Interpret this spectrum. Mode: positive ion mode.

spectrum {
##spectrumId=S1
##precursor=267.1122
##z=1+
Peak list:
m/z 91.0548, Int. 0.07 "C7H7+ loss of C9H8N2O2";
m/z 98.9846, Int. 0.04;
m/z 103.0547, Int. 0.05 "C8H7+ loss of C8H8N2O2";
m/z 120.0447, Int. 0.41 "C7H6NO+ loss of C9H9NO";
m/z 120.0811, Int. 0.88 "C8H10N+ loss of C8H5NO2";
m/z 140.9949, Int. 0.13;
m/z 147.0918, Int. 0.11 "C9H11N2+ loss of C7H4O2";
m/z 168.9898, Int. 0.09;
m/z 176.0581, Int. 0.05;
m/z 181.0797, Int. 0.04;
m/z 203.1182, Int. 0.03;
m/z 267.1129, Int. 1.00 "C16H15N2O2+ (precursor)"
}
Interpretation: C16H15N2O2+; most likely C16H14N2O2 as [M+H]+. No structure assigned. Eluted at 142 s.
Ranked candidates for C16H14N2O2 [M+H]+: O=C1NC(Cc2ccccc2)C(=O)Nc2ccccc21 0.16; not listed 0.84

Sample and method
Organism: Mus musculus
Mass spectrometer: Q Exactive Plus
Preparation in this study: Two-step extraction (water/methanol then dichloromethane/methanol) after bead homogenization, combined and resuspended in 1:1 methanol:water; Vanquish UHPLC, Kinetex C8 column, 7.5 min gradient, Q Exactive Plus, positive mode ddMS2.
Material: lung tissue
Latitude and longitude as deposited: 35.19 N, 97.44 W
Method: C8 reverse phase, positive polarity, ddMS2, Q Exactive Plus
Health: influenza
Extract: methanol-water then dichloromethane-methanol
Treatment: influenza A virus infection
Dataset: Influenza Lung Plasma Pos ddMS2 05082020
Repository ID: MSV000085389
